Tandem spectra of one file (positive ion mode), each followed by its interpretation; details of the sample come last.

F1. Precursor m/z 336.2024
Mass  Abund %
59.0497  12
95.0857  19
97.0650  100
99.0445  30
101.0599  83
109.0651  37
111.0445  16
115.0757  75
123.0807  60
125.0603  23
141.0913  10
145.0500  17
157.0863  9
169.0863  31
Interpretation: C15H30NO7+; most likely C15H26O7 as [M+NH4]+. No structure assigned. (p = 0.89). Retention 164 s.
Peak assignments: 59.0497 C3H7O+; 95.0857 C7H11+; 97.0650 C6H9O+; 99.0445 C5H7O2+; 101.0599 C5H9O2+; 109.0651 C7H9O+; 111.0445 C6H7O2+; 115.0757 C6H11O2+; 125.0603 C7H9O2+; 141.0913 C8H13O2+; 145.0500 C6H9O4+; 157.0863 C8H13O3+; 169.0863 C9H13O3+

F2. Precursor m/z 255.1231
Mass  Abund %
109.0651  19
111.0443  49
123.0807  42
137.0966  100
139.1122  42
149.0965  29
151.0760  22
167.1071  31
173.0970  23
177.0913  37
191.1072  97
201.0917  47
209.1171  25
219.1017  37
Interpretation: The ion is C13H19O5+. (p = 1.00). Retention 165 s.
Peak assignments: 109.0651 C7H9O+; 111.0443 C6H7O2+; 137.0966 C9H13O+; 139.1122 C9H15O+; 149.0965 C10H13O+; 151.0760 C9H11O2+; 167.1071 C10H15O2+ loss of C3H4O3; 173.0970 C12H13O+ loss of CH6O4; 177.0913 C11H13O2+ loss of C2H6O3; 191.1072 C12H15O2+ loss of CH2O2 + H2O; 201.0917 C13H13O2+ loss of 3 H2O; 209.1171 C12H17O3+ loss of CH2O2; 219.1017 C13H15O3+ loss of 2 H2O

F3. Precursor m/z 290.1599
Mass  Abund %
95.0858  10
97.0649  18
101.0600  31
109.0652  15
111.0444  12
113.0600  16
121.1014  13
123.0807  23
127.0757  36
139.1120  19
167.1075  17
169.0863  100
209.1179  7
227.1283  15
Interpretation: C13H24NO6+; most likely C13H20O6 as [M+NH4]+. No structure assigned. (p = 0.92). Retention 165 s.
Peak assignments: 95.0858 C7H11+; 97.0649 C6H9O+; 101.0600 C5H9O2+; 109.0652 C7H9O+; 111.0444 C6H7O2+; 113.0600 C6H9O2+; 121.1014 C9H13+; 127.0757 C7H11O2+; 139.1120 C9H15O+; 167.1075 C10H15O2+; 169.0863 C9H13O3+; 209.1179 C12H17O3+ loss of CH7NO3; 227.1283 C12H19O4+ loss of CH5NO2

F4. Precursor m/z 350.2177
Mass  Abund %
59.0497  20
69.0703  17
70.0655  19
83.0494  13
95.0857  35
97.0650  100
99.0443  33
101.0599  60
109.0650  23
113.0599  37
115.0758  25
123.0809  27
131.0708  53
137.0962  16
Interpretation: C16H32NO7+; most likely C16H28O7 as [M+NH4]+. No structure assigned. (p = 0.98). Retention 165 s.
Peak assignments: 59.0497 C3H7O+; 69.0703 C5H9+; 83.0494 C5H7O+; 95.0857 C7H11+; 97.0650 C6H9O+; 99.0443 C5H7O2+; 101.0599 C5H9O2+; 109.0650 C7H9O+; 113.0599 C6H9O2+; 115.0758 C6H11O2+; 131.0708 C6H11O3+; 137.0962 C9H13O+

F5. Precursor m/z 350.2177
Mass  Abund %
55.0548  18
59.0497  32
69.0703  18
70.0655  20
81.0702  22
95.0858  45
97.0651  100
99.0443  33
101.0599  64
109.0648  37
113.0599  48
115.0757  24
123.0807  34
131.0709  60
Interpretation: The ion is C16H32NO7+. (p = 1.00). Retention 165 s.
Peak assignments: 55.0548 C4H7+; 59.0497 C3H7O+; 69.0703 C5H9+; 81.0702 C6H9+; 95.0858 C7H11+; 97.0651 C6H9O+; 99.0443 C5H7O2+; 101.0599 C5H9O2+; 109.0648 C7H9O+; 113.0599 C6H9O2+; 115.0757 C6H11O2+; 131.0709 C6H11O3+

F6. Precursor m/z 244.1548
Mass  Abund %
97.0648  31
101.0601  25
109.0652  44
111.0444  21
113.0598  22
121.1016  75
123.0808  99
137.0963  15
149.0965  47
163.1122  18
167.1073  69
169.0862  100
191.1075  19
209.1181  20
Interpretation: The ion is C12H22NO4+. (p = 1.00). Retention 166 s.
Peak assignments: 97.0648 C6H9O+; 101.0601 C5H9O2+; 109.0652 C7H9O+; 111.0444 C6H7O2+; 113.0598 C6H9O2+; 121.1016 C9H13+; 137.0963 C9H13O+; 149.0965 C10H13O+ loss of C2H9NO3; 163.1122 C11H15O+ loss of CH7NO3; 167.1073 C10H15O2+ loss of C2H7NO2; 169.0862 C9H13O3+ loss of C3H9NO; 191.1075 C12H15O2+ loss of 2 H2O + NH3; 209.1181 C12H17O3+ loss of H2O + NH3

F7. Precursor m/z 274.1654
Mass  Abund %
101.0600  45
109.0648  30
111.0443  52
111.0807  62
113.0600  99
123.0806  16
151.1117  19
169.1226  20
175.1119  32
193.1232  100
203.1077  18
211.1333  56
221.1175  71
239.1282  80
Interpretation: The ion is C13H24NO5+. (p = 1.00). Retention 166 s.
Peak assignments: 101.0600 C5H9O2+; 109.0648 C7H9O+; 111.0443 C6H7O2+; 111.0807 C7H11O+; 113.0600 C6H9O2+; 151.1117 C10H15O+; 169.1226 C10H17O2+; 175.1119 C12H15O+ loss of CH9NO4; 193.1232 C12H17O2+ loss of CH7NO3; 203.1077 C13H15O2+ loss of H9NO3; 211.1333 C12H19O3+ loss of CH5NO2; 221.1175 C13H17O3+ loss of 2 H2O + NH3; 239.1282 C13H19O4+ loss of H2O + NH3

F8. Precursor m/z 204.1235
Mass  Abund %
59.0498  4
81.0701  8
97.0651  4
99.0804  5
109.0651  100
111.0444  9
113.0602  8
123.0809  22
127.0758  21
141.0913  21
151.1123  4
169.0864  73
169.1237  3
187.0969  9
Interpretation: The ion is C9H18NO4+. Class: Lactones. (p = 1.00). Retention 166 s.
Peak assignments: 81.0701 C6H9+; 99.0804 C6H11O+; 109.0651 C7H9O+ loss of C2H9NO3; 111.0444 C6H7O2+ loss of C3H11NO2; 113.0602 C6H9O2+ loss of C3H9NO2; 127.0758 C7H11O2+ loss of C2H7NO2; 141.0913 C8H13O2+ loss of CH5NO2; 169.0864 C9H13O3+ loss of H2O + NH3; 187.0969 C9H15O4+ loss of NH3

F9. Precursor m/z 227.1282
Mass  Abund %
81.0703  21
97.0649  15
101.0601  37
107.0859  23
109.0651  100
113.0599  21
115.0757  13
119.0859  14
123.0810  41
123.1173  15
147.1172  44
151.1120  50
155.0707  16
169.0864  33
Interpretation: The ion is C12H19O4+. (p = 1.00). Retention 166 s.
Peak assignments: 81.0703 C6H9+; 97.0649 C6H9O+; 101.0601 C5H9O2+; 107.0859 C8H11+; 109.0651 C7H9O+; 113.0599 C6H9O2+; 115.0757 C6H11O2+; 119.0859 C9H11+; 123.1173 C9H15+; 147.1172 C11H15+ loss of CH4O4; 151.1120 C10H15O+ loss of C2H4O3; 155.0707 C8H11O3+ loss of C4H8O; 169.0864 C9H13O3+ loss of C3H6O

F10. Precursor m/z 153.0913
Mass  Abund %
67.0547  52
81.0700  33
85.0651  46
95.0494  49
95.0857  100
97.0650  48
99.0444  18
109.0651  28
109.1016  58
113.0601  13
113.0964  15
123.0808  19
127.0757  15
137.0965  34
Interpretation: The ion is C9H13O2+. (p = 1.00). Retention 167 s.
Peak assignments: 67.0547 C5H7+ loss of C4H6O2; 81.0700 C6H9+ loss of C3H4O2; 85.0651 C5H9O+ loss of C4H4O; 95.0494 C6H7O+ loss of C3H6O; 95.0857 C7H11+ loss of C2H2O2; 97.0650 C6H9O+ loss of C3H4O; 99.0444 C5H7O2+ loss of C4H6; 109.0651 C7H9O+ loss of C2H4O; 109.1016 C8H13+ loss of CO2; 113.0601 C6H9O2+ loss of C3H4; 127.0757 C7H11O2+ loss of C2H2

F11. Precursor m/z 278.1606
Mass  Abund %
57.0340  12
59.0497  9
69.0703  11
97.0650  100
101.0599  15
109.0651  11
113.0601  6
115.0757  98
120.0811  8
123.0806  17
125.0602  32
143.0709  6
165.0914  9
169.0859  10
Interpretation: C12H24NO6+; most likely C12H20O6 as [M+NH4]+. No structure assigned. (p = 0.92). Retention 167 s.
Peak assignments: 57.0340 C3H5O+; 59.0497 C3H7O+; 69.0703 C5H9+; 97.0650 C6H9O+; 101.0599 C5H9O2+; 109.0651 C7H9O+; 113.0601 C6H9O2+; 115.0757 C6H11O2+; 125.0602 C7H9O2+; 143.0709 C7H11O3+; 165.0914 C10H13O2+; 169.0859 C9H13O3+

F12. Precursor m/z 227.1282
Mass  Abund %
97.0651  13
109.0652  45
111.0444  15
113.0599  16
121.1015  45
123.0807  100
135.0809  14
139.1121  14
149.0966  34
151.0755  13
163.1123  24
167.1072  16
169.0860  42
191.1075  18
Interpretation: The ion is C12H19O4+. (p = 1.00). Retention 167 s.
Peak assignments: 97.0651 C6H9O+; 109.0652 C7H9O+; 111.0444 C6H7O2+; 113.0599 C6H9O2+; 121.1015 C9H13+; 135.0809 C9H11O+ loss of C3H8O3; 139.1121 C9H15O+ loss of C3H4O3; 149.0966 C10H13O+ loss of C2H6O3; 151.0755 C9H11O2+ loss of C3H8O2; 163.1123 C11H15O+ loss of CH2O2 + H2O; 167.1072 C10H15O2+ loss of C2H4O2; 169.0860 C9H13O3+ loss of C3H6O; 191.1075 C12H15O2+ loss of 2 H2O

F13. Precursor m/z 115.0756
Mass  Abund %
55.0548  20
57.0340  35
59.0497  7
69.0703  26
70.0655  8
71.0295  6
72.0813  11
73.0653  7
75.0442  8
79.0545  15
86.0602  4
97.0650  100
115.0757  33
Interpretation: The ion is C6H11O2+. (p = 1.00). Retention 168 s.
Peak assignments: 55.0548 C4H7+ loss of C2H4O2; 57.0340 C3H5O+ loss of C3H6O; 59.0497 C3H7O+ loss of C3H4O; 69.0703 C5H9+ loss of CH2O2; 73.0653 C4H9O+ loss of C2H2O; 75.0442 C3H7O2+ loss of C3H4; 79.0545 C6H7+ loss of 2 H2O; 97.0650 C6H9O+ loss of H2O; 115.0757 C6H11O2+ precursor

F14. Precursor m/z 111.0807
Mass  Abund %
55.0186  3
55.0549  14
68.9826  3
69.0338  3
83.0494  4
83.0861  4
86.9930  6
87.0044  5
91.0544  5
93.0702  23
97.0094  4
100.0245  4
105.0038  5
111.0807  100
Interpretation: The ion is C7H11O+. (p = 1.00). Retention 168 s.
Peak assignments: 55.0186 C3H3O+ loss of C4H8; 55.0549 C4H7+ loss of C3H4O; 69.0338 C4H5O+ loss of C3H6; 83.0494 C5H7O+ loss of C2H4; 83.0861 C6H11+ loss of CO; 93.0702 C7H9+ loss of H2O; 111.0807 C7H11O+ precursor

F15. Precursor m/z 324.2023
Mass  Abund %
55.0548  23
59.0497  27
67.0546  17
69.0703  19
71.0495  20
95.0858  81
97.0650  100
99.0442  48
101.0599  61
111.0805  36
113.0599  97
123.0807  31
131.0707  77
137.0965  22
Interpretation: C14H30NO7+; most likely C14H26O7 as [M+NH4]+. No structure assigned. (p = 0.92). Retention 168 s.
Peak assignments: 55.0548 C4H7+; 59.0497 C3H7O+; 67.0546 C5H7+; 69.0703 C5H9+; 71.0495 C4H7O+; 95.0858 C7H11+; 97.0650 C6H9O+; 99.0442 C5H7O2+; 101.0599 C5H9O2+; 111.0805 C7H11O+; 113.0599 C6H9O2+; 131.0707 C6H11O3+; 137.0965 C9H13O+

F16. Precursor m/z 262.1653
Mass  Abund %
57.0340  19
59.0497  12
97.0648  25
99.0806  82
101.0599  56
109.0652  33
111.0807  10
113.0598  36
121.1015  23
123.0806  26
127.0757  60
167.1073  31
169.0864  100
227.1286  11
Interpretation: The ion is C12H24NO5+. (p = 0.99). Retention 169 s.
Peak assignments: 57.0340 C3H5O+; 59.0497 C3H7O+; 97.0648 C6H9O+; 99.0806 C6H11O+; 101.0599 C5H9O2+; 109.0652 C7H9O+; 111.0807 C7H11O+; 113.0598 C6H9O2+; 121.1015 C9H13+; 127.0757 C7H11O2+; 167.1073 C10H15O2+ loss of C2H9NO3; 169.0864 C9H13O3+ loss of C3H11NO2; 227.1286 C12H19O4+ loss of H2O + NH3

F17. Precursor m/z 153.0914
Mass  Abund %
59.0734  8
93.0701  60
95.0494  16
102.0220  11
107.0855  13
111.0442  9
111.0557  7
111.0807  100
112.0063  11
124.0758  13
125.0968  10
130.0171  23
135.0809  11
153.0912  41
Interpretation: The ion is C9H13O2+. (p = 0.99). Retention 169 s.
Peak assignments: 93.0701 C7H9+ loss of C2H4O2; 95.0494 C6H7O+ loss of C3H6O; 107.0855 C8H11+ loss of CH2O2; 111.0442 C6H7O2+ loss of C3H6; 111.0807 C7H11O+ loss of C2H2O; 125.0968 C8H13O+ loss of CO; 135.0809 C9H11O+ loss of H2O; 153.0912 C9H13O2+ precursor

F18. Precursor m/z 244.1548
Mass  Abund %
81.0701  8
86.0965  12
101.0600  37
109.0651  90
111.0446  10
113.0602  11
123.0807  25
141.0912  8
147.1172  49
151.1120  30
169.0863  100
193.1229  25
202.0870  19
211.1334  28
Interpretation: C12H22NO4+; most likely C12H18O4 as [M+NH4]+. No structure assigned. (p = 0.90). Retention 169 s.
Peak assignments: 81.0701 C6H9+; 101.0600 C5H9O2+; 109.0651 C7H9O+; 111.0446 C6H7O2+; 113.0602 C6H9O2+; 141.0912 C8H13O2+; 147.1172 C11H15+ loss of CH7NO4; 151.1120 C10H15O+ loss of C2H7NO3; 169.0863 C9H13O3+ loss of C3H9NO

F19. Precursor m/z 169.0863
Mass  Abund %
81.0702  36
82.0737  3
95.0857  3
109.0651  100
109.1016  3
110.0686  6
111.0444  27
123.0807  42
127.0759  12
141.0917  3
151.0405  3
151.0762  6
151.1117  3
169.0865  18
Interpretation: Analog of 4-hydroxy-3-methylbenzoic acid (Cc1cc(C(=O)O)ccc1O); mass difference +16.0313, +CH4. 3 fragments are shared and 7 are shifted. Ion C9H13O3+, neutral C9H12O3. The link is tentative. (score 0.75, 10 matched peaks) Possibly an in-source product of F16. Retention 169 s.
Peak assignments: 81.0702 C6H9+ loss of C3H4O3; 95.0857 C7H11+ loss of C2H2O3; 109.0651 C7H9O+ loss of C2H4O2; 111.0444 C6H7O2+ loss of C3H6O; 127.0759 C7H11O2+ loss of C2H2O; 141.0917 C8H13O2+ loss of CO; 151.0762 C9H11O2+ loss of H2O; 169.0865 C9H13O3+ precursor

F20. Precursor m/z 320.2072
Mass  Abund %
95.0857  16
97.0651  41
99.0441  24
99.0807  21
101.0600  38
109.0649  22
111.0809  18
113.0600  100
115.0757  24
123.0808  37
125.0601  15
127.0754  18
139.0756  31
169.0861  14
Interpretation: Ion formula probably C15H30NO6+. (p = 0.75). Retention 169 s.
Peak assignments: 95.0857 C7H11+; 97.0651 C6H9O+; 99.0441 C5H7O2+; 99.0807 C6H11O+; 101.0600 C5H9O2+; 109.0649 C7H9O+; 111.0809 C7H11O+; 113.0600 C6H9O2+; 115.0757 C6H11O2+; 125.0601 C7H9O2+; 127.0754 C7H11O2+; 139.0756 C8H11O2+; 169.0861 C9H13O3+

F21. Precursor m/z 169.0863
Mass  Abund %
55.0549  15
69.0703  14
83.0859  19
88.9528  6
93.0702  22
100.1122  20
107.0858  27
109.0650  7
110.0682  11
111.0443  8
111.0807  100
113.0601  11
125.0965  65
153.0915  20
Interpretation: The ion is C9H13O3+. (p = 1.00). Retention 170 s.
Peak assignments: 55.0549 C4H7+; 69.0703 C5H9+; 83.0859 C6H11+ loss of C3H2O3; 93.0702 C7H9+ loss of C2H4O3; 107.0858 C8H11+ loss of CH2O3; 109.0650 C7H9O+ loss of C2H4O2; 111.0443 C6H7O2+ loss of C3H6O; 111.0807 C7H11O+ loss of C2H2O2; 113.0601 C6H9O2+ loss of C3H4O; 125.0965 C8H13O+ loss of CO2

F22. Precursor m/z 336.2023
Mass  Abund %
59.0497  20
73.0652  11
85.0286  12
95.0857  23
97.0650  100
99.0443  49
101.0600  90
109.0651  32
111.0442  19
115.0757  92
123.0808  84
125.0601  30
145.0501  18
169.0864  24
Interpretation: C15H30NO7+; most likely C15H26O7 as [M+NH4]+. No structure assigned. (p = 0.89). Retention 170 s.
Peak assignments: 59.0497 C3H7O+; 73.0652 C4H9O+; 85.0286 C4H5O2+; 95.0857 C7H11+; 97.0650 C6H9O+; 99.0443 C5H7O2+; 101.0600 C5H9O2+; 109.0651 C7H9O+; 111.0442 C6H7O2+; 115.0757 C6H11O2+; 125.0601 C7H9O2+; 145.0501 C6H9O4+; 169.0864 C9H13O3+

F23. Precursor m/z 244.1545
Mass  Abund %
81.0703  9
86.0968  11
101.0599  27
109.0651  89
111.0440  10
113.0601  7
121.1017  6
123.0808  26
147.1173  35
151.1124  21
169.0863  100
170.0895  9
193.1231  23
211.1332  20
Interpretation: C12H22NO4+; most likely C12H18O4 as [M+NH4]+. No structure assigned. (p = 0.90). Retention 170 s.
Peak assignments: 81.0703 C6H9+; 101.0599 C5H9O2+; 109.0651 C7H9O+; 111.0440 C6H7O2+; 113.0601 C6H9O2+; 121.1017 C9H13+; 147.1173 C11H15+ loss of CH7NO4; 151.1124 C10H15O+ loss of C2H7NO3; 169.0863 C9H13O3+ loss of C3H9NO

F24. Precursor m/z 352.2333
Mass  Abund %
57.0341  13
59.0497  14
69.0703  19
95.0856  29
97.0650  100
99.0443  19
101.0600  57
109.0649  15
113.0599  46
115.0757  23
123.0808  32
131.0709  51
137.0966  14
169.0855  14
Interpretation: C16H34NO7+; most likely C16H30O7 as [M+NH4]+. No structure assigned. (p = 0.94). Retention 171 s.
Peak assignments: 57.0341 C3H5O+; 59.0497 C3H7O+; 69.0703 C5H9+; 95.0856 C7H11+; 97.0650 C6H9O+; 99.0443 C5H7O2+; 101.0600 C5H9O2+; 109.0649 C7H9O+; 113.0599 C6H9O2+; 115.0757 C6H11O2+; 131.0709 C6H11O3+; 137.0966 C9H13O+; 169.0855 C9H13O3+

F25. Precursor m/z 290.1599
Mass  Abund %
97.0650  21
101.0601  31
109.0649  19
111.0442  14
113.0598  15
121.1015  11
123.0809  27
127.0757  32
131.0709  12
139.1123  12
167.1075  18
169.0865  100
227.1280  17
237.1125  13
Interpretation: C13H24NO6+; most likely C13H20O6 as [M+NH4]+. No structure assigned. (p = 0.91). Retention 171 s.
Peak assignments: 97.0650 C6H9O+; 101.0601 C5H9O2+; 109.0649 C7H9O+; 111.0442 C6H7O2+; 113.0598 C6H9O2+; 121.1015 C9H13+; 127.0757 C7H11O2+; 131.0709 C6H11O3+; 139.1123 C9H15O+; 167.1075 C10H15O2+; 169.0865 C9H13O3+; 227.1280 C12H19O4+ loss of CH5NO2; 237.1125 C13H17O4+ loss of 2 H2O + NH3

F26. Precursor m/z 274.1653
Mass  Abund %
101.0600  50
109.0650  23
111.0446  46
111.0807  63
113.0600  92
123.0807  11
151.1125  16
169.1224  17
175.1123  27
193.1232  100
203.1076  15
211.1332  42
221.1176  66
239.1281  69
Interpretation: The ion is C13H24NO5+. (p = 1.00). Retention 172 s.
Peak assignments: 101.0600 C5H9O2+; 109.0650 C7H9O+; 111.0446 C6H7O2+; 111.0807 C7H11O+; 113.0600 C6H9O2+; 151.1125 C10H15O+; 169.1224 C10H17O2+; 175.1123 C12H15O+ loss of CH9NO4; 193.1232 C12H17O2+ loss of CH7NO3; 203.1076 C13H15O2+ loss of H9NO3; 211.1332 C12H19O3+ loss of CH5NO2; 221.1176 C13H17O3+ loss of 2 H2O + NH3; 239.1281 C13H19O4+ loss of H2O + NH3

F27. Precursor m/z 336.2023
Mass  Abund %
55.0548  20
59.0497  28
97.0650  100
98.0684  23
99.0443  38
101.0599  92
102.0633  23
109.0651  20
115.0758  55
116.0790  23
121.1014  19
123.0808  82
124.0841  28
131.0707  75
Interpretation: C15H30NO7+; most likely C15H26O7 as [M+NH4]+. No structure assigned. (p = 0.90). Retention 172 s.
Peak assignments: 55.0548 C4H7+; 59.0497 C3H7O+; 97.0650 C6H9O+; 99.0443 C5H7O2+; 101.0599 C5H9O2+; 109.0651 C7H9O+; 115.0758 C6H11O2+; 121.1014 C9H13+; 131.0707 C6H11O3+

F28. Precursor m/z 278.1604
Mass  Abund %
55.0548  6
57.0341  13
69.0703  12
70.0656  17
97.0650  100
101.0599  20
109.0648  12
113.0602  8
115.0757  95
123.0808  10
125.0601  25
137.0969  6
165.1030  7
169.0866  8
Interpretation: C12H24NO6+; most likely C12H20O6 as [M+NH4]+. No structure assigned. (p = 0.91). Retention 173 s.
Peak assignments: 55.0548 C4H7+; 57.0341 C3H5O+; 69.0703 C5H9+; 97.0650 C6H9O+; 101.0599 C5H9O2+; 109.0648 C7H9O+; 113.0602 C6H9O2+; 115.0757 C6H11O2+; 125.0601 C7H9O2+; 137.0969 C9H13O+; 169.0866 C9H13O3+

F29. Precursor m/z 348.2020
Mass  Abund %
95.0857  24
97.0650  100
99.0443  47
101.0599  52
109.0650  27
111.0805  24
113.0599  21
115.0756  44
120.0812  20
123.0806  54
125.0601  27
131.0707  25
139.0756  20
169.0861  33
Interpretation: The ion is C16H30NO7+. (p = 0.93). Retention 173 s.
Peak assignments: 95.0857 C7H11+; 97.0650 C6H9O+; 99.0443 C5H7O2+; 101.0599 C5H9O2+; 109.0650 C7H9O+; 111.0805 C7H11O+; 113.0599 C6H9O2+; 115.0756 C6H11O2+; 125.0601 C7H9O2+; 131.0707 C6H11O3+; 139.0756 C8H11O2+; 169.0861 C9H13O3+

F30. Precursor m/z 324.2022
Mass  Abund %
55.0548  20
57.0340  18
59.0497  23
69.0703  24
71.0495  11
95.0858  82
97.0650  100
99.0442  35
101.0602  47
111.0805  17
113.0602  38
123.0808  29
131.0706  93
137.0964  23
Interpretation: C14H30NO7+; most likely C14H26O7 as [M+NH4]+. No structure assigned. (p = 0.92). Retention 174 s.
Peak assignments: 55.0548 C4H7+; 57.0340 C3H5O+; 59.0497 C3H7O+; 69.0703 C5H9+; 71.0495 C4H7O+; 95.0858 C7H11+; 97.0650 C6H9O+; 99.0442 C5H7O2+; 101.0602 C5H9O2+; 111.0805 C7H11O+; 113.0602 C6H9O2+; 131.0706 C6H11O3+; 137.0964 C9H13O+

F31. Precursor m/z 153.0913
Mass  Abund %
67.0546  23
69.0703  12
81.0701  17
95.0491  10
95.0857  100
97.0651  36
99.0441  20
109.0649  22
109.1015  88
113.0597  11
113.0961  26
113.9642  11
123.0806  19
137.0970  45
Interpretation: The ion is C9H13O2+. (p = 1.00). Retention 174 s.
Peak assignments: 67.0546 C5H7+ loss of C4H6O2; 69.0703 C5H9+ loss of C4H4O2; 81.0701 C6H9+ loss of C3H4O2; 95.0491 C6H7O+ loss of C3H6O; 95.0857 C7H11+ loss of C2H2O2; 97.0651 C6H9O+ loss of C3H4O; 99.0441 C5H7O2+ loss of C4H6; 109.0649 C7H9O+ loss of C2H4O; 109.1015 C8H13+ loss of CO2; 113.0597 C6H9O2+ loss of C3H4

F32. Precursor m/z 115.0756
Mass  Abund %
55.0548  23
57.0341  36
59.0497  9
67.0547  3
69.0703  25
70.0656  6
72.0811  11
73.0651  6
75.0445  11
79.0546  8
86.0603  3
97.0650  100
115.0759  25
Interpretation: The ion is C6H11O2+. (p = 1.00). Retention 174 s.
Peak assignments: 55.0548 C4H7+ loss of C2H4O2; 57.0341 C3H5O+ loss of C3H6O; 59.0497 C3H7O+ loss of C3H4O; 69.0703 C5H9+ loss of CH2O2; 73.0651 C4H9O+ loss of C2H2O; 75.0445 C3H7O2+ loss of C3H4; 79.0546 C6H7+ loss of 2 H2O; 97.0650 C6H9O+ loss of H2O; 115.0759 C6H11O2+ precursor

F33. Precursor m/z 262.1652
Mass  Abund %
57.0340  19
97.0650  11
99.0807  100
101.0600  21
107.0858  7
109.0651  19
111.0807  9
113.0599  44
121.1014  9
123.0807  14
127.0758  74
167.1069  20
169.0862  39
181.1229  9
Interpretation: The ion is C12H24NO5+. (p = 0.99). Retention 174 s.
Peak assignments: 57.0340 C3H5O+; 97.0650 C6H9O+; 99.0807 C6H11O+; 101.0600 C5H9O2+; 107.0858 C8H11+; 109.0651 C7H9O+; 111.0807 C7H11O+; 113.0599 C6H9O2+; 121.1014 C9H13+; 127.0758 C7H11O2+; 167.1069 C10H15O2+ loss of C2H9NO3; 169.0862 C9H13O3+ loss of C3H11NO2; 181.1229 C11H17O2+ loss of CH7NO3

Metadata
Sample origin: Homo sapiens
Acquired on: Q Exactive
This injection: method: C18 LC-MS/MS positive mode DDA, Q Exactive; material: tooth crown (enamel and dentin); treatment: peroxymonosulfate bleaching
Project: phase 3 300 human teeth samples
Keywords: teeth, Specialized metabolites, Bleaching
